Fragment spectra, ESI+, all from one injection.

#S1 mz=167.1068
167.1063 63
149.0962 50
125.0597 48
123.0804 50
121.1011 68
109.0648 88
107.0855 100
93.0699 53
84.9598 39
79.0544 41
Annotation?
Ion formula C10H15O2+; adduct and structure open. Observed at 251 s.
Annotated peaks: 79.0544: C6H7+ loss of C4H8O2; 93.0699: C7H9+ loss of C3H6O2; 107.0855: C8H11+ loss of C2H4O2; 109.0648: C7H9O+ loss of C3H6O; 125.0597: C7H9O2+ loss of C3H6; 149.0962: C10H13O+ loss of H2O; 167.1063: precursor

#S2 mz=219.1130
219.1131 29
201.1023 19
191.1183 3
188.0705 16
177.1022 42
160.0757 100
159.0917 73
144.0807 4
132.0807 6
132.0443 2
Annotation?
C12H15N2O2+; most likely C12H14N2O2 as [M+H]+. No structure assigned. Likely class: Indoles and derivatives. Observed at 238 s.
Candidates for C12H14N2O2 [M+H]+, with the chance of each: 0.11 N-Acetylserotonin, CC(=O)NCCc1c[nH]c2ccc(O)cc12; 0.03 3a-acetoxyl-1,2,3,3a,8,8a-hexahydropyrrolo-[2,3-b]indol, CC(=O)OC12CCNC1Nc1ccccc12; 0.86 none of these
Annotated peaks: 132.0807: C9H10N+ loss of C3H5NO2; 159.0917: C10H11N2+ loss of C2H4O2; 160.0757: C10H10NO+ loss of C2H5NO; 177.1022: C10H13N2O+ loss of C2H2O; 188.0705: C11H10NO2+ loss of CH5N; 201.1023: C12H13N2O+ loss of H2O; 219.1131: precursor

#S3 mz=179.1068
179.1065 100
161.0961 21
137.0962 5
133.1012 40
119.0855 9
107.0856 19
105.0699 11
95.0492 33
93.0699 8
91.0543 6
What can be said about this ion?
Ion formula C11H15O2+; adduct and structure open. Observed at 275 s.
Annotated peaks: 91.0543: C7H7+ loss of C4H8O2; 93.0699: C7H9+ loss of C4H6O2; 95.0492: C6H7O+ loss of C5H8O; 105.0699: C8H9+ loss of C3H6O2; 107.0856: C8H11+ loss of C3H4O2; 119.0855: C9H11+ loss of C2H4O2; 137.0962: C9H13O+ loss of C2H2O; 161.0961: C11H13O+ loss of H2O; 179.1065: precursor

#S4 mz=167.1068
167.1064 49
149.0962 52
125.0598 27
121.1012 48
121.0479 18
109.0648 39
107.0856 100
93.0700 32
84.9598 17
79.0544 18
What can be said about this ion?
Ion formula C10H15O2+; adduct and structure open. Observed at 279 s.
Annotated peaks: 79.0544: C6H7+ loss of C4H8O2; 93.0700: C7H9+ loss of C3H6O2; 107.0856: C8H11+ loss of C2H4O2; 109.0648: C7H9O+ loss of C3H6O; 125.0598: C7H9O2+ loss of C3H6; 149.0962: C10H13O+ loss of H2O; 167.1064: precursor

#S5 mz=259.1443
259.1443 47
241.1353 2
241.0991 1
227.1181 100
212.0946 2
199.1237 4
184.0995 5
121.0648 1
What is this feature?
C15H19N2O2+; most likely C15H18N2O2 as [M+H]+. No structure assigned. Observed at 278 s.
Annotated peaks: 199.1237: C13H15N2+ loss of C2H4O2; 227.1181: C14H15N2O+ loss of CH4O; 259.1443: precursor

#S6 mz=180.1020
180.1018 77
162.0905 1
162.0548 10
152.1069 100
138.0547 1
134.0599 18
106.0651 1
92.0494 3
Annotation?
Best structure, with high confidence: fusaric acid, CCCCc1ccc(C(=O)O)nc1 (C10H13NO2, [M+H]+). Observed at 238 s.
Candidates for C10H13NO2 [M+H]+, with the chance of each: 0.95 fusaric acid, CCCCc1ccc(C(=O)O)nc1; 0.05 none of these
Annotated peaks: 134.0599: C8H8NO+ loss of C2H6O; 152.1069: C9H14NO+ loss of CO; 180.1018: precursor

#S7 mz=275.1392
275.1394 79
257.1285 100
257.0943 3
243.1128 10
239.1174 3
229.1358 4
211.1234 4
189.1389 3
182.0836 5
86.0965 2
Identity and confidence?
Ion formula C15H19N2O3+; adduct and structure open. Observed at 250 s.
Annotated peaks: 211.1234: C14H15N2+ loss of CH2O2 + H2O; 243.1128: C14H15N2O2+ loss of CH4O; 257.1285: C15H17N2O2+ loss of H2O; 275.1394: precursor

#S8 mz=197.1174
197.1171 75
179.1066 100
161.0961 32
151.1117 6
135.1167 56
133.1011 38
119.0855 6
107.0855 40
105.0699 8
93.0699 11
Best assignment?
C11H16O3, seen as [M+H]+. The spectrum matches Loliolide, CC1(C)CC(O)CC2(C)OC(=O)C=C12 (MSI level 2). Class: Benzofurans. Observed at 274 s.
Annotated peaks: 93.0699: C7H9+ loss of C4H8O3; 105.0699: C8H9+ loss of C3H8O3; 107.0855: C8H11+ loss of C3H6O3; 119.0855: C9H11+ loss of C2H6O3; 135.1167: C10H15+ loss of CH2O3; 151.1117: C10H15O+ loss of CH2O2; 161.0961: C11H13O+ loss of 2 H2O; 179.1066: C11H15O2+ loss of H2O; 197.1171: precursor

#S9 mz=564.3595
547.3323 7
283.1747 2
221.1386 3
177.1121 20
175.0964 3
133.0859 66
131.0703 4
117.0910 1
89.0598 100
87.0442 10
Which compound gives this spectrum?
Neutral formula C24H50O13 ([M+NH4]+); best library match dodecaethylene glycol, SMILES OCCOCCOCCOCCOCCOCCOCCOCCOCCOCCOCCOCCO. Observed at 268 s.
Annotated peaks: 87.0442: C4H7O2+; 89.0598: C4H9O2+ (*CCOCCO); 117.0910: C6H13O2+; 131.0703: C6H11O3+; 175.0964: C8H15O4+; 177.1121: C8H17O4+ (*CCOCCOCCOCCO); 221.1386: C10H21O5+ (*CCOCCOCCOCCOCCO); 547.3323: C24H51O13+ loss of NH3

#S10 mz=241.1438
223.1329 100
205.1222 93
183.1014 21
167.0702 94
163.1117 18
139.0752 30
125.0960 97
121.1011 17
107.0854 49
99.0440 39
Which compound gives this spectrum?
C13H21O4+; most likely C13H20O4 as [M+H]+. No structure assigned. Observed at 281 s.
Annotated peaks: 99.0440: C5H7O2+ loss of C8H14O2; 107.0854: C8H11+ loss of C5H10O4; 125.0960: C8H13O+ loss of C5H8O3; 139.0752: C8H11O2+ loss of C5H10O2; 163.1117: C11H15O+ loss of C2H6O3; 167.0702: C9H11O3+ loss of C4H10O; 183.1014: C10H15O3+ loss of C3H6O; 205.1222: C13H17O2+ loss of 2 H2O; 223.1329: C13H19O3+ loss of H2O

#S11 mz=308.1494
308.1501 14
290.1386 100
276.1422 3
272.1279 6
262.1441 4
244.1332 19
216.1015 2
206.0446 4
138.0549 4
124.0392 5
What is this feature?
C16H22NO5+; most likely C16H21NO5 as [M+H]+. No structure assigned. Observed at 246 s.
Annotated peaks: 124.0392: C6H6NO2+ loss of C10H16O3; 138.0549: C7H8NO2+ loss of C9H14O3; 206.0446: C10H8NO4+ loss of C6H14O; 244.1332: C15H18NO2+ loss of CH2O2 + H2O; 272.1279: C16H18NO3+ loss of 2 H2O; 290.1386: C16H20NO4+ loss of H2O; 308.1501: precursor

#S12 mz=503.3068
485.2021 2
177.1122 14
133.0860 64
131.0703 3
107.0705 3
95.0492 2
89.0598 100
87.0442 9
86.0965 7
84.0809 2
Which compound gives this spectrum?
undecaethylene glycol, C22H46O12, [M+H]+, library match (level 2). SMILES OCCOCCOCCOCCOCCOCCOCCOCCOCCOCCOCCO. Observed at 258 s.
Annotated peaks: 87.0442: C4H7O2+; 89.0598: C4H9O2+ (*CCOCCO); 107.0705: C4H11O3+ (*OCCOCCO); 131.0703: C6H11O3+; 177.1122: C8H17O4+ (*CCOCCOCCOCCO)

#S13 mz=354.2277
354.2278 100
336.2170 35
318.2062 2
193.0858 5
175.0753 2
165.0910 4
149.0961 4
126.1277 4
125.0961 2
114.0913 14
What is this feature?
C19H32NO5+; most likely C19H31NO5 as [M+H]+. No structure assigned. Observed at 283 s.
Annotated peaks: 114.0913: C6H12NO+; 125.0961: C8H13O+; 126.1277: C8H16N+; 149.0961: C10H13O+; 165.0910: C10H13O2+ loss of C9H19NO3; 175.0753: C11H11O2+ loss of C8H21NO3; 193.0858: C11H13O3+ loss of C8H19NO2; 318.2062: C19H28NO3+ loss of 2 H2O; 336.2170: C19H30NO4+ loss of H2O; 354.2278: precursor

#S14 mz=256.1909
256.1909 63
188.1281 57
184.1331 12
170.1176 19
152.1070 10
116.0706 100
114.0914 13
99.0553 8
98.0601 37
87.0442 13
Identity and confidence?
Ion formula C14H26NO3+; adduct and structure open. Observed at 250 s.
Annotated peaks: 87.0442: C4H7O2+ loss of C10H19NO; 98.0601: C5H8NO+ loss of C9H18O2; 114.0914: C6H12NO+ loss of C8H14O2; 116.0706: C5H10NO2+ loss of C9H16O; 152.1070: C9H14NO+ loss of C5H12O2; 170.1176: C9H16NO2+ loss of C5H10O; 184.1331: C10H18NO2+ loss of C4H8O; 188.1281: C9H18NO3+ loss of C5H8; 256.1909: precursor

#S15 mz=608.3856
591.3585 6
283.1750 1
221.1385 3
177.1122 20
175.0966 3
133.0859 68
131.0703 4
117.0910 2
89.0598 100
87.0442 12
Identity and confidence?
Formula C26H54O14, ion [M+NH4]+. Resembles HO-PEG13-OH (OCCOCCOCCOCCOCCOCCOCCOCCOCCOCCOCCOCCOCCO) but not peak for peak; possibly an isomer. Observed at 277 s.
Annotated peaks: 87.0442: C4H7O2+; 89.0598: C4H9O2+; 117.0910: C6H13O2+; 177.1122: C8H17O4+; 221.1385: C10H21O5+

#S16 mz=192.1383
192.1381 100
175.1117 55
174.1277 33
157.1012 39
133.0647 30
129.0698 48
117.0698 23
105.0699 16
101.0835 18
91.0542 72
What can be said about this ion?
Ion formula C12H18NO+; adduct and structure open. Observed at 277 s.
Annotated peaks: 91.0542: C7H7+ loss of C5H11NO; 105.0699: C8H9+ loss of C4H9NO; 117.0698: C9H9+ loss of C3H9NO; 129.0698: C10H9+ loss of C2H9NO; 133.0647: C9H9O+ loss of C3H9N; 157.1012: C12H13+ loss of H2O + NH3; 174.1277: C12H16N+ loss of H2O; 175.1117: C12H15O+ loss of NH3; 192.1381: precursor

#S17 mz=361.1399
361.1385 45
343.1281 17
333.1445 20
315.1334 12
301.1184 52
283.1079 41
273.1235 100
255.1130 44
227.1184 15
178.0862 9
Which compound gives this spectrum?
Ion formula C18H21N2O6+; adduct and structure open. Observed at 268 s.
Annotated peaks: 178.0862: C10H12NO2+ loss of C8H9NO4; 227.1184: C14H15N2O+ loss of C4H6O5; 255.1130: C15H15N2O2+ loss of C3H6O4; 273.1235: C15H17N2O3+ loss of C3H4O3; 283.1079: C16H15N2O3+ loss of C2H6O3; 301.1184: C16H17N2O4+ loss of C2H4O2; 315.1334: C17H19N2O4+ loss of CH2O2; 333.1445: C17H21N2O5+ loss of CO; 343.1281: C18H19N2O5+ loss of H2O; 361.1385: precursor

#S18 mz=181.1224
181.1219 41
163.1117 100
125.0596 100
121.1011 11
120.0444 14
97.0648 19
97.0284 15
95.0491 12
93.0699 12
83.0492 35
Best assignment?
Ion formula C11H17O2+; adduct and structure open. Observed at 249 s.
Annotated peaks: 83.0492: C5H7O+ loss of C6H10O; 93.0699: C7H9+ loss of C4H8O2; 95.0491: C6H7O+ loss of C5H10O; 97.0284: C5H5O2+ loss of C6H12; 97.0648: C6H9O+ loss of C5H8O; 125.0596: C7H9O2+ loss of C4H8; 163.1117: C11H15O+ loss of H2O; 181.1219: precursor

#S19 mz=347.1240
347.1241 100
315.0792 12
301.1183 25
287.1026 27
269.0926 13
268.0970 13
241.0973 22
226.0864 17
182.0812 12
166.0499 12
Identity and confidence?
C17H19N2O6+; most likely C17H18N2O6 as [M+H]+. No structure assigned. Observed at 248 s.
Annotated peaks: 166.0499: C8H8NO3+ loss of C9H11NO3; 182.0812: C9H12NO3+ loss of C8H7NO3; 226.0864: C14H12NO2+ loss of C3H7NO4; 241.0973: C14H13N2O2+ loss of C3H6O4; 268.0970: C16H14NO3+ loss of CH5NO3; 269.0926: C15H13N2O3+ loss of C2H6O3; 287.1026: C15H15N2O4+ loss of C2H4O2; 301.1183: C16H17N2O4+ loss of CH2O2; 347.1241: precursor

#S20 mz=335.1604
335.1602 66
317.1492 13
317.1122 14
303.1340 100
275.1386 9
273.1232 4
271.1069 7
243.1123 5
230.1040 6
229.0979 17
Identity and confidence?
Ion formula C17H23N2O5+; adduct and structure open. Observed at 244 s.
Annotated peaks: 229.0979: C13H13N2O2+ loss of C4H10O3; 243.1123: C14H15N2O2+ loss of C3H8O3; 271.1069: C15H15N2O3+ loss of C2H8O2; 275.1386: C15H19N2O3+ loss of C2H4O2; 303.1340: C16H19N2O4+ loss of CH4O; 317.1492: C17H21N2O4+ loss of H2O; 335.1602: precursor

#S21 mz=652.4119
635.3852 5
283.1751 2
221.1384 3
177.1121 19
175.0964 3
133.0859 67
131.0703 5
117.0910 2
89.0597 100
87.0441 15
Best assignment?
[M+NH4]+ of C28H58O15. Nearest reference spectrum HO-PEG14-OH, OCCOCCOCCOCCOCCOCCOCCOCCOCCOCCOCCOCCOCCOCCO; the fit is partial, so an isomer is as likely. Observed at 285 s.
Annotated peaks: 87.0441: C4H7O2+; 89.0597: C4H9O2+; 117.0910: C6H13O2+; 131.0703: C6H11O3+; 175.0964: C8H15O4+; 177.1121: C8H17O4+; 221.1384: C10H21O5+; 635.3852: C28H59O15+ loss of NH3

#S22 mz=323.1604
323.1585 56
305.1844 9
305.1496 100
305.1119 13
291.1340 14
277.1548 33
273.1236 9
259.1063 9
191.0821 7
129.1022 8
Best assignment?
Ion formula C16H23N2O5+; adduct and structure open. Observed at 248 s.
Annotated peaks: 129.1022: C6H13N2O+ loss of C10H10O4; 191.0821: C10H11N2O2+ loss of C6H12O3; 273.1236: C15H17N2O3+ loss of CH6O2; 277.1548: C15H21N2O3+ loss of CH2O2; 291.1340: C15H19N2O4+ loss of CH4O; 305.1496: C16H21N2O4+ loss of H2O; 323.1585: precursor

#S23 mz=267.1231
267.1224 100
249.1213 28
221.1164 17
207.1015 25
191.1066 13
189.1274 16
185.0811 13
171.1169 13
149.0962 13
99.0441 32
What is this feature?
Ion formula C14H19O5+; adduct and structure open. Observed at 279 s.
Annotated peaks: 99.0441: C5H7O2+ loss of C9H12O3; 149.0962: C10H13O+ loss of C4H6O4; 171.1169: C13H15+ loss of CH4O5; 185.0811: C9H13O4+ loss of C5H6O; 189.1274: C13H17O+ loss of CH2O4; 191.1066: C12H15O2+ loss of C2H4O3; 207.1015: C12H15O3+ loss of C2H4O2; 221.1164: C13H17O3+ loss of CH2O2; 267.1224: precursor

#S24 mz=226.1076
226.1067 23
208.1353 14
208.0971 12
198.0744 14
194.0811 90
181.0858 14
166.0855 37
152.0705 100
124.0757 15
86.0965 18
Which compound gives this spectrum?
C11H16NO4+; most likely C11H15NO4 as [M+H]+. No structure assigned. Observed at 272 s.
Annotated peaks: 86.0965: C5H12N+ loss of C6H4O4; 124.0757: C7H10NO+ loss of C4H6O3; 152.0705: C8H10NO2+ loss of C3H6O2; 166.0855: C9H12NO2+ loss of C2H4O2; 181.0858: C10H13O3+ loss of CH3NO; 194.0811: C10H12NO3+ loss of CH4O; 208.0971: C11H14NO3+ loss of H2O; 226.1067: precursor

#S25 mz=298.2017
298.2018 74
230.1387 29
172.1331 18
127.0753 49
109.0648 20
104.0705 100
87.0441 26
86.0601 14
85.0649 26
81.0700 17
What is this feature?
Ion formula C16H28NO4+; adduct and structure open. Observed at 268 s.
Annotated peaks: 81.0700: C6H9+; 85.0649: C5H9O+; 86.0601: C4H8NO+; 87.0441: C4H7O2+; 104.0705: C4H10NO2+ loss of C12H18O2; 109.0648: C7H9O+ loss of C9H19NO3; 127.0753: C7H11O2+ loss of C9H17NO2; 172.1331: C9H18NO2+ loss of C7H10O2; 230.1387: C11H20NO4+ loss of C5H8; 298.2018: precursor

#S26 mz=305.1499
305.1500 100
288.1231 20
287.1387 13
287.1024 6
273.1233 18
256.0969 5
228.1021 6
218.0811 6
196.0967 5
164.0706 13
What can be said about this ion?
Ion formula C16H21N2O4+; adduct and structure open. Observed at 245 s.
Annotated peaks: 164.0706: C9H10NO2+ loss of C7H11NO2; 196.0967: C10H14NO3+ loss of C6H7NO; 218.0811: C12H12NO3+ loss of C4H9NO; 228.1021: C14H14NO2+ loss of C2H7NO2; 256.0969: C15H14NO3+ loss of CH7NO; 273.1233: C15H17N2O3+ loss of CH4O; 287.1387: C16H19N2O3+ loss of H2O; 288.1231: C16H18NO4+ loss of NH3; 305.1500: precursor

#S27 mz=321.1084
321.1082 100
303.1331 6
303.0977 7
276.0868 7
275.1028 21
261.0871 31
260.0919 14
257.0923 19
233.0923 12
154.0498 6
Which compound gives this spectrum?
Ion formula C15H17N2O6+; adduct and structure open. Observed at 251 s.
Annotated peaks: 154.0498: C7H8NO3+ loss of C8H9NO3; 233.0923: C12H13N2O3+ loss of C3H4O3; 257.0923: C14H13N2O3+ loss of CH2O2 + H2O; 260.0919: C14H14NO4+ loss of CH3NO2; 261.0871: C13H13N2O4+ loss of C2H4O2; 275.1028: C14H15N2O4+ loss of CH2O2; 276.0868: C14H14NO5+ loss of CH3NO; 303.0977: C15H15N2O5+ loss of H2O; 321.1082: precursor

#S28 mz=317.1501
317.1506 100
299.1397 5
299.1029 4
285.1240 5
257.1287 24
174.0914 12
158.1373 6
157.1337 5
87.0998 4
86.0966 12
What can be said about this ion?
Ion formula C17H21N2O4+; adduct and structure open. Observed at 266 s.
Annotated peaks: 86.0966: C5H12N+; 174.0914: C11H12NO+ loss of C6H9NO3; 257.1287: C15H17N2O2+ loss of C2H4O2; 285.1240: C16H17N2O3+ loss of CH4O; 299.1397: C17H19N2O3+ loss of H2O; 317.1506: precursor

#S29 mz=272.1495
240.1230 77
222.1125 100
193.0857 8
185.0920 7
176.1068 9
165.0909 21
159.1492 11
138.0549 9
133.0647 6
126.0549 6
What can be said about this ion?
Ion formula C13H22NO5+; adduct and structure open. Observed at 251 s.
Annotated peaks: 126.0549: C6H8NO2+ loss of C7H14O3; 133.0647: C9H9O+ loss of C4H13NO4; 138.0549: C7H8NO2+ loss of C6H14O3; 165.0909: C10H13O2+ loss of C3H9NO3; 176.1068: C11H14NO+ loss of C2H8O4; 193.0857: C11H13O3+ loss of C2H9NO2; 222.1125: C12H16NO3+ loss of CH6O2; 240.1230: C12H18NO4+ loss of CH4O

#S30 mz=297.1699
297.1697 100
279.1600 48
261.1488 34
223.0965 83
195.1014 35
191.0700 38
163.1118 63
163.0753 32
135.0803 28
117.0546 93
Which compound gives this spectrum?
Ion formula C16H25O5+; adduct and structure open. Observed at 286 s.
Annotated peaks: 117.0546: C5H9O3+ loss of C11H16O2; 135.0803: C9H11O+ loss of C7H14O4; 163.0753: C10H11O2+ loss of C6H14O3; 163.1118: C11H15O+ loss of C5H10O4; 195.1014: C11H15O3+ loss of C5H10O2; 223.0965: C12H15O4+ loss of C4H10O; 261.1488: C16H21O3+ loss of 2 H2O; 297.1697: precursor

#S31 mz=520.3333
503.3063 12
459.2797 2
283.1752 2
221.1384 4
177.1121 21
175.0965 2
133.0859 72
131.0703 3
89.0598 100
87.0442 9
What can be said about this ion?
[M+NH4]+ of undecaethylene glycol (C22H46O12); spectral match. OCCOCCOCCOCCOCCOCCOCCOCCOCCOCCOCCO. Observed at 257 s.
Annotated peaks: 87.0442: C4H7O2+; 89.0598: C4H9O2+ (*CCOCCO); 131.0703: C6H11O3+; 175.0965: C8H15O4+; 177.1121: C8H17O4+ (*CCOCCOCCOCCO); 221.1384: C10H21O5+ (*CCOCCOCCOCCOCCO); 503.3063: C22H47O12+ loss of NH3

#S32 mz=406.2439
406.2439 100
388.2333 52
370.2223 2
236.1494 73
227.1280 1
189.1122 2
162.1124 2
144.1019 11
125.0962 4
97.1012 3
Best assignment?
C19H36NO8+; most likely C19H35NO8 as [M+H]+. No structure assigned. Likely class: Fatty Acyls. Observed at 277 s.
Annotated peaks: 97.1012: C7H13+; 125.0962: C8H13O+; 144.1019: C7H14NO2+; 236.1494: C10H22NO5+ loss of C9H14O3; 388.2333: C19H34NO7+ loss of H2O; 406.2439: precursor

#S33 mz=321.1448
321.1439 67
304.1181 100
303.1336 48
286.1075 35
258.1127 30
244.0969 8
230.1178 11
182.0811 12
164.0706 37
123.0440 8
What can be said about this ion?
Ion formula C16H21N2O5+; adduct and structure open. Observed at 267 s.
Annotated peaks: 123.0440: C7H7O2+ loss of C9H14N2O3; 164.0706: C9H10NO2+ loss of C7H11NO3; 182.0811: C9H12NO3+ loss of C7H9NO2; 230.1178: C14H16NO2+ loss of C2H5NO3; 244.0969: C14H14NO3+ loss of C2H7NO2; 258.1127: C15H16NO3+ loss of CH5NO2; 286.1075: C16H16NO4+ loss of H2O + NH3; 303.1336: C16H19N2O4+ loss of H2O; 304.1181: C16H18NO5+ loss of NH3; 321.1439: precursor

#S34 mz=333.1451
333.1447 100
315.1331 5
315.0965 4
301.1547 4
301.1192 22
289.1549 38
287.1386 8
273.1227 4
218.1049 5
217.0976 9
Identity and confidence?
Ion formula probably C17H21N2O5+. Observed at 266 s.
Annotated peaks: 217.0976: C12H13N2O2+ loss of C5H8O3; 218.1049: C12H14N2O2+•; 273.1227: C15H17N2O3+ loss of C2H4O2; 287.1386: C16H19N2O3+ loss of CH2O2; 289.1549: C16H21N2O3+ loss of CO2; 301.1192: C16H17N2O4+ loss of CH4O; 315.1331: C17H19N2O4+ loss of H2O; 333.1447: precursor

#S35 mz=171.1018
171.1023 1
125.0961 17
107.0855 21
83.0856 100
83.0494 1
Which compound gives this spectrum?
Ion formula C9H15O3+; adduct and structure open. Observed at 258 s.
Candidates, with the chance of each: 0.30 Azelaic acid, O=C(O)CCCCCCCC(=O)O as [M+H-H2O]+; 0.03 3-Hexenyl pyruvate, CCC=CCCOC(=O)C(C)=O as [M+H]+; 0.67 none of these
Annotated peaks: 83.0856: C6H11+ loss of C3H4O3; 107.0855: C8H11+ loss of CH2O2 + H2O; 125.0961: C8H13O+ loss of CH2O2; 171.1023: precursor

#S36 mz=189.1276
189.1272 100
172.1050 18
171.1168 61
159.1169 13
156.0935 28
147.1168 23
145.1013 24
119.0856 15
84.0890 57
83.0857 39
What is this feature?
Ion formula C13H17O+; adduct and structure open. Observed at 257 s.
Annotated peaks: 83.0857: C6H11+ loss of C7H6O; 119.0856: C9H11+ loss of C4H6O; 147.1168: C11H15+ loss of C2H2O; 156.0935: C12H12+•; 159.1169: C12H15+ loss of CH2O; 171.1168: C13H15+ loss of H2O; 189.1272: precursor

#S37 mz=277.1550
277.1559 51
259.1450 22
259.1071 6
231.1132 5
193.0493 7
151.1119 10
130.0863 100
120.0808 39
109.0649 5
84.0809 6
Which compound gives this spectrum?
C15H21N2O3+; most likely C15H20N2O3 as [M+H]+. No structure assigned. Observed at 273 s.
Annotated peaks: 84.0809: C5H10N+ loss of C10H11NO3; 109.0649: C7H9O+ loss of C8H12N2O2; 120.0808: C8H10N+ loss of C7H11NO3; 130.0863: C6H12NO2+ loss of C9H9NO; 151.1119: C10H15O+ loss of C5H6N2O2; 231.1132: C13H15N2O2+ loss of C2H6O; 259.1450: C15H19N2O2+ loss of H2O; 277.1559: precursor

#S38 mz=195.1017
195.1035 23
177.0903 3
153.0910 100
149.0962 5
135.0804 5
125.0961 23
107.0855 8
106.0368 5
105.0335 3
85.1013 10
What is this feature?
Ion formula C11H15O3+; adduct and structure open. Observed at 237 s.
Annotated peaks: 107.0855: C8H11+ loss of C3H4O3; 125.0961: C8H13O+ loss of C3H2O2; 135.0804: C9H11O+ loss of C2H4O2; 149.0962: C10H13O+ loss of CH2O2; 153.0910: C9H13O2+ loss of C2H2O; 195.1035: precursor

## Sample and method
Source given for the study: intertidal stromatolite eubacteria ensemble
Instrument: Q Exactive
Sample: method: C18 reverse phase, positive ESI, Q Exactive; material: pool water (dissolved organic matter); setting: stromatolite barrage pool; site: S7
Study: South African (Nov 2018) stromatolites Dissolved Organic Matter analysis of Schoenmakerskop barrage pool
